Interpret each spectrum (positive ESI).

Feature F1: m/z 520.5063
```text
'177.0920': 3
'184.0740': 9
'233.1346': 4
'236.2305': 2
'250.1500': 3
'252.2671': 5 (C17H34N+)
'253.2917': 4
'256.2720': 2
'257.2610': 3
'264.2683': 100 (C18H34N+)
'265.2689': 16
'266.2722': 3
'282.2752': 16
'284.2970': 3
```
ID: Level 3: Cer 18:1;O2/16:0 | C34H67NO3 | [M+H-H2O]+. Double-bond positions are not determined. Retention time: 12.5 min.

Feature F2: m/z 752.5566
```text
'146.9837': 33 (C4H4O4P+)
'164.0116': 18
'184.0750': 69 (C12H10NO+)
'203.1771': 18
'361.2726': 100 (C23H37O3+)
'362.2779': 24
'389.3101': 34
'392.2919': 18
'611.5383': 18 (C41H71O3+)
'613.5485': 47
'614.5602': 21
'697.4780': 17
'709.3845': 50
'710.3861': 17
```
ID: Ion formula C43H79NO7P+; adduct and structure open. Likely class: Glycerophospholipids. Retention time: 11.3 min.

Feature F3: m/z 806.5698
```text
'146.9841': 23 (C4H4O4P+)
'184.0748': 100 (C12H10NO+)
'185.0797': 3
'601.5159': 6 (C39H69O4+)
'623.5128': 13
'624.5063': 8
'625.5130': 7
'627.5339': 7 (C41H71O4+)
'747.4940': 15 (C43H72O8P+ loss of C3H9N)
'748.4920': 5 (C42H71NO8P+ loss of C4H10)
'749.5027': 9
'750.5187': 4
'751.5222': 4
'806.5636': 22 (precursor)
```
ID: C46H81NO8P+; most likely C46H80NO8P as [M+H]+. No structure assigned. Likely class: Glycerophospholipids. Retention time: 12.6 min.

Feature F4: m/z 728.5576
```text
'184.0749': 100 (C12H10NO+)
'307.3035': 7
'337.2734': 20 (C21H37O3+)
'338.2738': 4
'339.2895': 35 (C21H39O3+)
'340.2944': 7
'361.2792': 5
'363.2817': 5
'364.2612': 5
'392.2927': 8
'585.5150': 4
'587.5370': 6 (C39H71O3+)
'724.5598': 5
'725.5617': 6
```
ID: Ion formula C41H79NO7P+; adduct and structure open. Likely class: Glycerophospholipids. Retention time: 11.0 min.

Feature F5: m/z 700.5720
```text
'184.0753': 49
'252.2691': 9 (C17H34N+)
'256.2621': 4 (C16H34NO+)
'264.2692': 100 (C18H34N+)
'265.2735': 20
'282.2805': 17
'283.2827': 3
'339.2900': 8 (C21H39O3+)
'502.4984': 8 (C34H64NO+)
'503.5060': 4
'520.5088': 22 (C34H66NO2+)
'521.5141': 4
'682.5640': 9 (C40H76NO7+ loss of H2O)
'683.5629': 4
```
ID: [M+H]+ of HexCer 18:1;O2/16:0, C40H77NO8 (rule-based lipid annotation). Double-bond positions are not determined. Retention time: 11.0 min.

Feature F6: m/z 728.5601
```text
'121.1023': 13
'184.0734': 100 (C5H15NO4P+)
'337.2740': 48 (C21H37O3+)
'338.2799': 26 (C17H41NO3P+)
'339.2884': 69 (C21H39O3+)
'340.2957': 18
'362.2878': 6
'365.3065': 6
'392.2885': 11 (C24H40O4+•)
'544.4991': 7
'585.5251': 10 (C39H69O3+)
'587.5353': 16 (C39H71O3+)
'589.5590': 7
'726.5619': 6
```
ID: Ion formula C41H79NO7P+; adduct and structure open. Likely class: Glycerophospholipids. Retention time: 11.6 min.

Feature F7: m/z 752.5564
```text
'121.1035': 18
'146.9857': 24
'184.0744': 100 (C12H10NO+)
'203.1777': 19 (C15H23+)
'279.2672': 15 (C19H35O+)
'361.2748': 69
'362.2808': 22
'389.3049': 24 (C25H41O3+)
'612.5327': 16 (C40H70NO3+)
'613.5536': 29 (C41H73O3+)
'695.4653': 16
'709.3842': 32
'710.3834': 33
'711.3761': 23
```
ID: Ion formula C43H79NO7P+; adduct and structure open. Likely class: Glycerophospholipids. Retention time: 11.3 min.

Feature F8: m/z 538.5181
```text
'252.2702': 12
'253.2762': 2
'256.2639': 2
'264.2690': 100 (C18H34N+)
'265.2751': 13
'282.2790': 25 (C18H36NO+)
'283.2794': 2
```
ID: Lipid: Cer 18:1;O2/16:0 (C34H67NO3, [M+H]+). Double-bond positions are not determined. Retention time: 12.5 min.

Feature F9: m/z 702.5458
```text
'111.1181': 4
'124.1306': 3
'124.9990': 4 (C2H6O4P+)
'184.0756': 100 (C12H10NO+)
'195.0960': 4
'279.2694': 4
'337.2768': 5
'339.2924': 18 (C24H37N+•)
'340.2907': 7
'364.2567': 4
'561.5236': 3
'645.3621': 18
'646.3663': 6
'647.3596': 3
```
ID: Ion formula C39H77NO7P+; adduct and structure open. Likely class: Glycerophospholipids. Retention time: 12.0 min.

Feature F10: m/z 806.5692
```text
'146.9840': 23 (C4H4O4P+)
'184.0745': 100 (C12H10NO+)
'185.0792': 9
'601.5188': 7 (C39H69O4+)
'602.5173': 5
'603.5312': 6 (C39H71O4+)
'623.5016': 16
'624.5059': 10
'625.5195': 7 (C41H69O4+)
'626.5321': 4
'747.4940': 14 (C43H72O8P+ loss of C3H9N)
'748.5034': 7
'749.5046': 10 (C43H74O8P+ loss of C3H7N)
'806.5644': 30 (precursor)
```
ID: C46H81NO8P+; most likely C46H80NO8P as [M+H]+. No structure assigned. Likely class: Glycerophospholipids. Retention time: 12.0 min.

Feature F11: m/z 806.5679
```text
'146.9840': 22 (C4H4O4P+)
'164.9953': 3
'184.0753': 100 (C12H10NO+)
'185.0781': 8
'465.2377': 3
'601.5211': 5
'623.4984': 15
'624.5054': 6
'625.5148': 8
'747.4941': 15 (C43H72O8P+ loss of C3H9N)
'748.4893': 9 (C42H71NO8P+ loss of C4H10)
'749.5129': 13
'751.5268': 3
'806.5667': 27 (precursor)
```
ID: C46H81NO8P+; most likely C46H80NO8P as [M+H]+. No structure assigned. Likely class: Glycerophospholipids. Retention time: 12.1 min.

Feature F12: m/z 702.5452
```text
'125.0087': 5
'184.0749': 100 (C12H10NO+)
'185.0814': 8 (C9H13O4+)
'266.2583': 4
'279.2677': 7 (C19H35O+)
'293.3231': 4
'337.2733': 15 (C21H37O3+)
'338.2892': 5
'339.2880': 29 (C21H39O3+)
'340.2919': 6
'364.2652': 6
'365.2750': 4
'561.5109': 6
'563.5013': 4 (C36H67O4+)
```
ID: Ion formula C39H77NO7P+; adduct and structure open. Likely class: Glycerophospholipids. Retention time: 12.4 min.

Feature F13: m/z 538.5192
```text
'163.1135': 2
'184.0227': 2
'237.1040': 3
'252.2684': 10 (C17H34N+)
'255.2520': 2
'264.2696': 100 (C18H34N+)
'265.2719': 15
'281.2900': 2
'282.2791': 19 (C18H36NO+)
'283.2793': 3
'283.3292': 2
'293.1403': 2
'300.3092': 2
'536.3133': 2
```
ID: Cer 18:1;O2/16:0, C34H67NO3, [M+H]+; ceramide by its class-specific fragments. Retention time: 12.4 min.

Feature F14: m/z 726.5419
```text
'107.0889': 13
'184.0741': 25 (C12H10NO+)
'337.2725': 100 (C21H37O3+)
'339.2907': 82
'361.2760': 22 (C26H35N+•)
'362.2699': 16 (C22H36NO3+)
'363.2777': 27
'364.2596': 11 (C18H39NO4P+)
'390.2797': 11 (C27H36NO+)
'392.2932': 21
'585.5142': 22
'586.5270': 14 (C35H73NO3P+)
'587.5501': 14
'681.4904': 25
```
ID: Ion formula C41H77NO7P+; adduct and structure open. Likely class: Glycerophospholipids. Retention time: 11.8 min.

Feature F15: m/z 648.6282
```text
'97.0672': 5
'116.0816': 6
'252.2720': 22
'264.2681': 100 (C18H34N+)
'265.2748': 4
'282.2797': 17 (C18H36NO+)
'283.2930': 7
'331.1807': 5
'541.4094': 5
'612.5920': 4
'613.6376': 5
'630.6046': 6
'645.5427': 6
'646.5540': 7
```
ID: Head-group and chain ions give ceramide: Cer 18:1;O2/24:1, C42H81NO3, [M+H]+. Retention time: 12.3 min.

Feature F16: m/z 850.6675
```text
'184.0749': 100 (C12H10NO+)
'723.4830': 9
'780.5383': 9
'781.5477': 4
'782.5753': 7
'787.5518': 4
'789.5938': 7
'790.5820': 6
'791.5815': 7
'792.5967': 5
'808.0056': 5
'847.6206': 5
'848.6481': 20
'850.6641': 16 (precursor)
```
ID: Lipid PC O-42:5 (C50H92NO7P, [M+H]+); chains and positions are not fixed. Retention time: 10.8 min.

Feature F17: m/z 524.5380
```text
'111.1190': 5
'223.0965': 5
'256.2629': 51 (C16H34NO+)
'257.2936': 8
'268.2985': 100 (C18H38N+)
'269.2755': 6
'269.3045': 10
'274.2942': 6
'433.3208': 5
'436.2177': 4
'506.5253': 13 (C34H68NO+ loss of H2O)
'507.5223': 5
'522.6004': 14
'522.6463': 5
```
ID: C34H70NO2+; most likely C34H69NO2 as [M+H]+. No structure assigned. Retention time: 11.4 min.
Candidates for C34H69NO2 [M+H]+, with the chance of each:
- N-[(2S,3R)-3-hydroxyoctadecan-2-yl]hexadecanamide, CCCCCCCCCCCCCCCC(=O)NC(C)C(O)CCCCCCCCCCCCCCC 0.30
- other 0.70

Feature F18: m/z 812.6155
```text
'146.9862': 17
'184.0756': 100 (C12H10NO+)
'185.0781': 15
'603.5321': 5 (C39H71O4+)
'626.5164': 6
'627.5419': 7
'749.5021': 6
'750.5163': 10
'751.5186': 6
'755.5041': 9
'808.5767': 22
'809.5834': 20
'810.5889': 21
'812.6234': 7 (precursor)
```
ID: Lipid PC 38:3 (C46H86NO8P, [M+H]+); chains and positions are not fixed. Retention time: 11.4 min.

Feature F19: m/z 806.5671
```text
'146.9836': 88 (C4H4O4P+)
'164.9940': 10 (C4H6O5P+)
'184.0751': 88 (C12H10NO+)
'601.5120': 23
'603.5275': 17
'623.5001': 76
'624.5039': 24
'625.5154': 40
'626.5199': 13
'747.4940': 59 (C43H72O8P+ loss of C3H9N)
'748.4993': 29 (C43H73O8P+•)
'749.5048': 44 (C43H74O8P+ loss of C3H7N)
'750.5203': 15
'806.5656': 100
```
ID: C46H81NO8P+; most likely C46H80NO8P as [M+H]+. No structure assigned. Likely class: Glycerophospholipids. Retention time: 11.0 min.

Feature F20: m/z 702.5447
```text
'121.1017': 3
'146.9907': 4
'184.0746': 100 (C12H10NO+)
'185.0800': 8
'266.2798': 3
'279.2707': 7
'337.2726': 9 (C21H37O3+)
'337.3254': 3
'339.2866': 24 (C21H39O3+)
'340.2882': 4
'356.0666': 4
'364.2622': 11
'561.5180': 4
'641.4180': 4
```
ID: Ion formula C39H77NO7P+; adduct and structure open. Likely class: Glycerophospholipids. Retention time: 12.5 min.

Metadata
Organism or sample type: Homo sapiens
Acquired on: maXis
Study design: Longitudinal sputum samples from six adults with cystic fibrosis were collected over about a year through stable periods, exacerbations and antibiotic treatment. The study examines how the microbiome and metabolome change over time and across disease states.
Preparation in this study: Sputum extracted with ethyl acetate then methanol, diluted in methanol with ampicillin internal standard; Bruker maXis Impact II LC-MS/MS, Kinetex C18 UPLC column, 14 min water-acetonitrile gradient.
Material: sputum
Method: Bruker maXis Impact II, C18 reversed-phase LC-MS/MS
Clinical group: cystic fibrosis
Extract: ethyl acetate and methanol
Project: Longitudinal CF Sputum Samples
MassIVE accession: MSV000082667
